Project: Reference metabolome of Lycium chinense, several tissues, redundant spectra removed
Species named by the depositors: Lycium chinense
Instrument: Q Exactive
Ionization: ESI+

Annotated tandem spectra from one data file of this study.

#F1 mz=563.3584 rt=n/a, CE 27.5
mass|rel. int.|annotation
57.034|17|C3H5O+
67.055|14|C5H7+
69.034|11|C4H5O+
71.050|79|C4H7O+
79.055|15|C6H7+
81.071|32|C6H9+
83.050|17|C5H7O+
85.029|100|C4H5O2+
91.055|14|C7H7+
93.071|24|C7H9+
95.086|31|C7H11+
105.070|25|C8H9+
107.086|25|C8H11+
109.102|24|C8H13+
111.044|12|C6H7O2+
119.086|29|C9H11+
121.102|21|C9H13+
123.117|12|C9H15+
129.055|27|C6H9O3+
131.086|14|C10H11+
133.101|14|C10H13+
143.085|13|C11H11+
145.101|11|C11H13+
147.117|12|C11H15+
157.101|13|C12H13+
159.117|19|C12H15+
161.133|11|C12H17+
417.301|15|C26H41O4+
Assignment: Composition C32H51O8+; not identified further. Confidence 0.97.

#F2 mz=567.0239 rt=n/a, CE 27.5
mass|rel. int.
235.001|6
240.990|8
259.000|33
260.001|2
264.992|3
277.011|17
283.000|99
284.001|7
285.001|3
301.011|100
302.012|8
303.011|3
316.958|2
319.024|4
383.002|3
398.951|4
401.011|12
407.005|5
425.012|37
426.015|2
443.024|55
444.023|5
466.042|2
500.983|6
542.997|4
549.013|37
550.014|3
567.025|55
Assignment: No confident match or formula.

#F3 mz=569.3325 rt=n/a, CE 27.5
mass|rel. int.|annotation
55.055|30|C4H7+
67.055|100|C5H7+
69.034|38|C4H5O+
69.071|30|C5H9+
71.050|61|C4H7O+
79.055|61|C6H7+
81.034|42|C5H5O+
81.071|94|C6H9+
83.050|40|C5H7O+
83.086|27|C6H11+
85.029|100|C4H5O2+
91.055|56|C7H7+
93.071|75|C7H9+
95.050|30|C6H7O+
95.086|79|C7H11+
105.071|63|C8H9+
107.086|46|C8H11+
109.029|24|C6H5O2+
109.102|41|C8H13+
111.045|25|C6H7O2+
117.070|25|C9H9+
119.086|36|C9H11+
121.102|37|C9H13+
127.039|25|C6H7O3+
131.086|50|C10H11+
133.102|38|C10H13+
145.102|34|C11H13+
159.117|33|C12H15+
Assignment: Composition C30H49O10+; not identified further. Confidence 0.97.

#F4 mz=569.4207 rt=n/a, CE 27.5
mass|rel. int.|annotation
55.055|23|C4H7+
67.055|87|C5H7+
69.071|21|C5H9+
79.055|64|C6H7+
81.071|79|C6H9+
83.050|9|C5H7O+
83.086|11|C6H11+
91.055|74|C7H7+
93.070|85|C7H9+
95.050|13|C6H7O+
95.086|56|C7H11+
101.060|10|C5H9O2+
105.070|42|C8H9+
107.086|43|C8H11+
109.102|19|C8H13+
117.070|19|C9H9+
119.086|39|C9H11+
121.102|37|C9H13+
129.070|9|C10H9+
131.086|33|C10H11+
133.101|24|C10H13+
135.117|15|C10H15+
143.086|10|C11H11+
145.101|19|C11H13+
147.117|15|C11H15+
157.102|13|C12H13+
199.149|10|C15H19+
569.420|100|C36H57O5+ (precursor)
Assignment: Composition C36H57O5+; not identified further. Confidence 0.94.

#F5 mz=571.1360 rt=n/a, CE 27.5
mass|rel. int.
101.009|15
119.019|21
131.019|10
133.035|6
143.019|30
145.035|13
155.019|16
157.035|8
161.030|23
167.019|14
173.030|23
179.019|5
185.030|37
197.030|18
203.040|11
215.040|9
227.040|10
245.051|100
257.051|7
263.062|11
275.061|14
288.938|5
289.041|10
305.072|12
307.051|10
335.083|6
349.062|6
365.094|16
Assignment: Unassigned.

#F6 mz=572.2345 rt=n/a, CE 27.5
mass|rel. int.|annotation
70.066|6|
72.082|4|
84.081|4|
85.029|7|C4H5O2+
122.037|5|
129.103|2|
137.060|100|C8H9O2+
161.060|3|
175.075|3|
191.070|4|C11H11O3+
253.086|2|
265.087|3|
267.102|3|
277.086|3|
285.112|4|
297.112|3|
309.112|9|C19H17O4+
315.123|5|C18H19O5+
327.123|10|
345.134|28|C19H21O6+
Assignment: Likely formula C26H34O13 ([M+NH4]+, ion C26H38NO13+). Confidence 0.97.
Candidates for C26H34O13 [M+NH4]+, with the chance of each: 6% COc1cc(C2OCC(O)(Cc3ccc(OC4OC(CO)C(O)C(O)C4O)c(OC)c3)C2(O)CO)ccc1O; 4% COc1cc(CC2(O)COC(c3ccc(OC4OC(CO)C(O)C(O)C4O)c(OC)c3)C2(O)CO)ccc1O; 90% something else

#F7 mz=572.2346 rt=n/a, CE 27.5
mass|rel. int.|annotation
70.066|25|C4H8N+
72.082|15|C4H10N+
79.055|6|C6H7+
81.034|7|C5H5O+
84.081|13|C5H10N+
85.029|8|C4H5O2+
86.097|7|C5H12N+
98.060|9|C5H8NO+
117.034|20|C8H5O+
120.081|9|C8H10N+
125.060|16|C7H9O2+
129.102|7|
136.062|14|
137.060|79|C8H9O2+
142.086|40|C7H12NO2+
145.029|60|C9H5O2+
149.060|8|C9H9O2+
160.097|18|C7H14NO3+
162.032|6|
177.055|100|C10H9O3+
219.065|13|C12H11O4+
251.092|63|C13H15O5+
309.111|6|
327.124|8|
345.133|24|C19H21O6+
413.143|5|
554.225|5|C26H36NO12+
572.234|27|C26H38NO13+ (precursor)
Assignment: Composition C26H38NO13+; not identified further. Confidence 0.97.

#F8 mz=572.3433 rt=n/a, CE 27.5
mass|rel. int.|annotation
55.055|19|C4H7+
67.055|39|C5H7+
69.071|25|C5H9+
70.066|22|
79.055|36|C6H7+
81.071|100|C6H9+
83.086|20|C6H11+
91.055|30|C7H7+
93.070|67|C7H9+
95.086|82|C7H11+
105.070|58|C8H9+
107.086|62|C8H11+
109.102|57|C8H13+
116.071|17|
118.087|40|
119.086|53|C9H11+
121.101|50|C9H13+
123.117|22|C9H15+
131.086|16|C10H11+
133.102|23|C10H13+
135.117|25|C10H15+
145.102|17|C11H13+
147.117|24|C11H15+
149.133|29|C11H17+
159.117|24|C12H15+
161.133|27|C12H17+
163.148|18|C12H19+
271.242|17|C20H31+
Assignment: Composition C29H50NO10+; not identified further. Likely class: Prenol lipids. Confidence 0.98.

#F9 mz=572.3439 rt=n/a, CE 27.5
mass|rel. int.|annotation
55.055|39|C4H7+
67.055|57|C5H7+
69.071|50|C5H9+
72.082|25|
79.055|54|C6H7+
81.071|100|C6H9+
83.086|30|C6H11+
84.081|20|
85.029|16|C4H5O2+
91.055|43|C7H7+
93.071|80|C7H9+
95.086|85|C7H11+
97.102|20|C7H13+
105.070|46|C8H9+
107.086|71|C8H11+
109.102|54|C8H13+
119.086|49|C9H11+
121.101|39|C9H13+
123.117|19|C9H15+
133.102|25|C10H13+
135.117|26|C10H15+
145.102|21|C11H13+
147.117|22|C11H15+
149.133|40|C11H17+
161.133|20|C12H17+
163.147|16|
175.149|16|C13H19+
271.240|22|
Assignment: Composition C29H50NO10+; not identified further. Likely class: Prenol lipids. Confidence 0.98.

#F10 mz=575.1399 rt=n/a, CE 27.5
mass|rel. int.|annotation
69.034|8|C4H5O+
70.066|2|
99.045|6|C5H7O2+
121.029|5|C7H5O2+
127.039|25|C6H7O3+
153.018|4|C7H5O4+
165.018|2|
287.055|100|C15H11O6+
Assignment: Composition C27H27O14+; not identified further. Likely class: Flavonoids. Confidence 0.96.

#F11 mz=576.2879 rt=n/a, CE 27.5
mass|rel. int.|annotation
56.050|5|C3H6N+
69.071|8|C5H9+
70.029|7|C3H4NO+
70.066|25|C4H8N+
72.082|21|C4H10N+
74.061|10|C3H8NO+
84.045|12|C4H6NO+
84.081|14|C5H10N+
86.097|100|C5H12N+
88.040|60|C3H6NO2+
111.056|10|C5H7N2O+
112.040|9|C5H6NO2+
120.081|6|C8H10N+
126.055|14|C6H8NO2+
129.103|6|C6H13N2O+
144.066|24|C6H10NO3+
153.066|13|C7H9N2O2+
171.076|5|C7H11N2O3+
189.087|13|C7H13N2O4+
199.072|64|C8H11N2O4+
201.124|22|C9H17N2O3+
217.082|13|C8H13N2O5+
229.119|12|C10H17N2O4+
245.186|9|C12H25N2O3+
314.099|30|C12H16N3O7+
332.109|83|C12H18N3O8+
417.199|15|C17H29N4O8+
445.192|11|
Assignment: Likely formula C24H41N5O11 ([M+H]+, ion C24H42N5O11+). Likely class: Polypeptides. Confidence 0.98.

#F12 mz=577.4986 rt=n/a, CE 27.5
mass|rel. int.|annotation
55.055|18|C4H7+
67.055|43|C5H7+
69.071|26|C5H9+
79.055|31|C6H7+
81.071|100|C6H9+
83.086|12|C6H11+
91.055|27|C7H7+
93.071|77|C7H9+
95.086|86|C7H11+
105.070|49|C8H9+
107.086|71|C8H11+
109.102|69|C8H13+
119.086|52|C9H11+
121.102|49|C9H13+
123.117|27|C9H15+
131.086|13|C10H11+
133.101|30|C10H13+
135.117|32|C10H15+
145.101|23|C11H13+
147.117|29|C11H15+
149.133|36|C11H17+
159.117|24|C12H15+
161.133|20|C12H17+
163.148|21|C12H19+
173.133|17|C13H17+
175.149|17|C13H19+
559.487|28|C40H63O+
577.497|30|C40H65O2+ (precursor)
Assignment: Ion formula probably C40H65O2+. Confidence 0.74.

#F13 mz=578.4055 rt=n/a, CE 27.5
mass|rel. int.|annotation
55.055|12|C4H7+
57.034|9|C3H5O+
67.055|39|C5H7+
69.071|13|C5H9+
79.055|30|C6H7+
81.071|34|C6H9+
83.086|7|C6H11+
91.055|16|C7H7+
93.071|45|C7H9+
95.050|8|C6H7O+
95.086|46|C7H11+
105.070|10|C8H9+
107.050|5|C7H7O+
107.086|29|C8H11+
109.102|9|C8H13+
117.070|9|C9H9+
119.086|13|C9H11+
121.101|18|C9H13+
133.101|6|C10H13+
135.117|34|C10H15+
145.101|19|C11H13+
163.112|35|C11H15O+
181.123|7|C11H17O2+
227.128|64|C12H19O4+
261.222|6|C18H29O+
283.154|39|C15H23O5+
335.258|100|C21H35O3+
543.369|51|C33H51O6+
Assignment: Likely formula C33H52O7 ([M+NH4]+, ion C33H56NO7+). Confidence 0.98.

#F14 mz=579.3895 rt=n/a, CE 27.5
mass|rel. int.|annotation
55.055|34|C4H7+
67.055|100|C5H7+
69.071|28|C5H9+
79.055|65|C6H7+
81.071|87|C6H9+
83.050|14|C5H7O+
83.086|18|C6H11+
91.055|44|C7H7+
93.071|65|C7H9+
95.050|17|C6H7O+
95.086|48|C7H11+
97.065|13|C6H9O+
105.070|34|C8H9+
107.086|39|C8H11+
109.102|47|C8H13+
117.070|16|C9H9+
119.086|25|C9H11+
121.102|36|C9H13+
131.086|25|C10H11+
133.101|20|C10H13+
135.117|24|C10H15+
145.101|27|C11H13+
147.117|13|C11H15+
335.257|19|
489.358|38|C30H49O5+
543.367|16|
561.379|26|C33H53O7+
579.390|30|C33H55O8+ (precursor)
Assignment: Composition C33H55O8+; not identified further. Confidence 0.97.

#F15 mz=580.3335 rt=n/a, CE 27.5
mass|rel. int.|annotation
55.055|14|C4H7+
67.055|27|C5H7+
69.034|12|C4H5O+
69.071|10|C5H9+
70.066|28|
72.082|11|
79.055|20|C6H7+
81.071|56|C6H9+
84.081|12|
85.029|44|C4H5O2+
86.097|11|
91.055|18|C7H7+
93.071|39|C7H9+
95.086|69|C7H11+
97.029|17|C5H5O2+
105.070|65|C8H9+
107.086|61|C8H11+
109.102|43|C8H13+
119.086|42|C9H11+
121.102|26|C9H13+
123.117|12|C9H15+
133.101|26|C10H13+
135.117|13|C10H15+
145.050|12|C6H9O4+
147.117|48|C11H15+
161.133|17|C12H17+
163.149|13|C12H19+
203.180|100|C15H23+
Assignment: Composition C27H50NO12+; not identified further. Likely class: Prenol lipids. Confidence 0.99.

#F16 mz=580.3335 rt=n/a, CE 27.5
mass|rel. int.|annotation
55.055|14|C4H7+
67.055|27|C5H7+
69.034|12|C4H5O+
69.071|10|C5H9+
70.066|28|
72.082|11|
79.055|20|C6H7+
81.071|56|C6H9+
84.081|12|
85.029|44|C4H5O2+
86.097|11|
91.055|18|C7H7+
93.071|39|C7H9+
95.086|69|C7H11+
97.029|17|C5H5O2+
105.070|65|C8H9+
107.086|61|C8H11+
109.102|43|C8H13+
119.086|42|C9H11+
121.102|26|C9H13+
123.117|12|C9H15+
133.101|26|C10H13+
135.117|13|C10H15+
145.050|12|C6H9O4+
147.117|48|C11H15+
161.133|17|C12H17+
163.149|13|C12H19+
203.180|100|C15H23+
Assignment: Composition C27H50NO12+; not identified further. Likely class: Prenol lipids. Confidence 0.99.

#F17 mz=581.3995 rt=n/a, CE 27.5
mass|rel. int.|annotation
55.055|20|C4H7+
67.055|28|C5H7+
79.055|29|C6H7+
81.071|32|C6H9+
91.055|37|C7H7+
93.071|54|C7H9+
95.086|35|C7H11+
105.070|55|C8H9+
107.086|34|C8H11+
109.102|20|C8H13+
119.086|52|C9H11+
121.102|55|C9H13+
123.081|21|C8H11O+
131.086|32|C10H11+
133.101|51|C10H13+
143.086|23|C11H11+
145.101|41|C11H13+
149.096|19|C10H13O+
157.101|36|C12H13+
159.117|21|C12H15+
167.107|33|C10H15O2+
169.101|19|C13H13+
171.117|21|C13H15+
173.133|20|C13H17+
209.133|18|C16H17+
221.154|40|C14H21O2+
233.154|17|C15H21O2+
581.401|100|C40H53O3+ (precursor)
Assignment: Likely formula C40H52O3 ([M+H]+, ion C40H53O3+). Confidence 0.76.

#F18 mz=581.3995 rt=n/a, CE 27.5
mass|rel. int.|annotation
67.055|21|C5H7+
79.055|25|C6H7+
81.071|27|C6H9+
91.055|31|C7H7+
93.071|42|C7H9+
95.086|24|C7H11+
105.070|53|C8H9+
107.086|35|C8H11+
109.102|19|C8H13+
119.086|41|C9H11+
121.102|55|C9H13+
131.086|24|C10H11+
133.101|59|C10H13+
135.117|18|C10H15+
143.085|30|C11H11+
145.101|28|C11H13+
157.102|32|C12H13+
159.117|19|C12H15+
167.107|41|C10H15O2+
169.102|16|C13H13+
171.117|20|C13H15+
173.133|18|C13H17+
183.117|19|C14H15+
195.117|17|C15H15+
221.154|24|C14H21O2+
233.154|22|C15H21O2+
563.390|21|C40H51O2+
581.398|100|C40H53O3+ (precursor)
Assignment: Likely formula C40H52O3 ([M+H]+, ion C40H53O3+). Confidence 0.76.

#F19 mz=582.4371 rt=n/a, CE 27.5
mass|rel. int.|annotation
55.055|47|C4H7+
57.071|49|C4H9+
67.055|55|C5H7+
69.071|47|C5H9+
71.086|31|C5H11+
73.029|56|C3H5O2+
79.055|47|C6H7+
81.071|75|C6H9+
89.061|55|
91.055|34|C7H7+
93.071|69|C7H9+
95.049|27|C6H7O+
95.086|63|C7H11+
105.071|54|C8H9+
107.086|50|C8H11+
109.101|25|C8H13+
119.086|54|C9H11+
121.101|47|C9H13+
133.101|34|C10H13+
135.117|59|C10H15+
145.101|51|C11H13+
163.112|59|C11H15O+
227.128|95|C12H19O4+
283.155|80|C15H23O5+
313.274|52|C19H37O3+
339.290|100|C21H39O3+
521.383|48|
547.396|69|
Assignment: Likely formula C33H56O7 ([M+NH4]+, ion C33H60NO7+). Likely class: Glycerolipids. Confidence 0.96.

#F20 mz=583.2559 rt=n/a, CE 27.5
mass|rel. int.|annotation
67.055|2|C5H7+
81.071|2|C6H9+
91.055|2|C7H7+
93.071|2|C7H9+
105.070|2|C8H9+
107.086|2|C8H11+
119.086|3|C9H11+
133.101|2|C10H13+
216.102|3|C13H14NO2+
230.117|4|C14H16NO2+
245.106|2|C14H15NO3+•
251.118|4|C16H15N2O+
280.144|7|C17H18N3O+
304.118|15|C16H18NO5+
306.161|4|C19H20N3O+
319.130|4|C16H19N2O5+
328.146|2|C21H18N3O+
342.161|3|C22H20N3O+
343.129|3|C18H19N2O5+
356.176|4|C23H22N3O+
374.150|5|C19H22N2O6+•
387.157|3|C20H23N2O6+
402.182|11|C24H24N3O3+
436.190|2|
481.225|3|C29H29N4O3+
565.245|2|C33H33N4O5+
568.231|4|
583.256|100|C33H35N4O6+ (precursor)
Assignment: Likely formula C33H34N4O6 ([M+H]+, ion C33H35N4O6+). Likely class: Tetrapyrroles and derivatives. Confidence 0.95.
Candidates for C33H34N4O6 [M+H]+, with the chance of each: 21% C=CC1=C(C)C(=O)NC1=CC1=NC2=Cc3c(C)c(CCC(=O)O)c(C=C4NC(=O)C(C)=C4CCC(=O)O)n3CCC2=C1C; 7% C=CC1=C(C)C(=Cc2[nH]c(C=C3NC(=O)C(CCC(=O)O)=C3C)c(C)c2C=C)N=C1C=C1NC(=O)C(CCC(=O)O)=C1C; 3% C=CC1=C(C=c2[nH]c(=CC3=NC(=CC4=NC(=O)C(C)=C4CCC(=O)O)C(CCC(=O)O)=C3C)c(C=C)c2C)NC(=O)C1C; 69% something else

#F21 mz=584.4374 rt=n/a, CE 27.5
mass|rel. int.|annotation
57.071|40|C4H9+
59.050|17|C3H7O+
69.071|4|
71.086|32|C5H11+
73.066|7|C4H9O+
83.086|4|
85.102|21|C6H13+
87.045|19|C4H7O2+
89.060|53|C4H9O2+
97.102|5|C7H13+
99.117|3|
103.039|100|C4H7O3+
103.076|15|C5H11O2+
111.117|3|
117.091|5|C6H13O2+
131.071|6|C6H11O3+
133.086|17|C6H13O3+
147.065|12|C6H11O4+
147.102|7|C7H15O3+
163.096|3|
177.112|6|C8H17O4+
183.211|3|
191.092|6|C8H15O5+
235.118|6|C10H19O6+
271.263|7|C17H35O2+
315.290|4|C19H39O3+
385.204|4|
584.431|5|
Assignment: Likely formula C29H58O10 ([M+NH4]+, ion C29H62NO10+). Likely class: Carboxylic acids and derivatives. Confidence 1.00.
Candidates for C29H58O10 [M+NH4]+, with the chance of each: 50% CCCCCCCCCCCCCOCCOCCOCCOCCOCCOCCOCCOCC(=O)O; 50% something else

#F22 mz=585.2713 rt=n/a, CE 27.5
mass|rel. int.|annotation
59.050|4|
197.108|3|
209.108|2|
211.124|2|
223.124|2|
225.139|4|C15H17N2+
237.139|4|
404.159|3|
434.209|8|C25H28N3O4+
449.236|2|
491.246|6|
493.223|8|C30H29N4O3+
517.223|2|
539.266|3|
541.283|5|C32H37N4O4+
549.250|18|C33H33N4O4+
567.261|100|C33H35N4O5+
585.273|3|C33H37N4O6+ (precursor)
Assignment: Likely formula C33H36N4O6 ([M+H]+, ion C33H37N4O6+). Likely class: Tetrapyrroles and derivatives. Confidence 0.96.
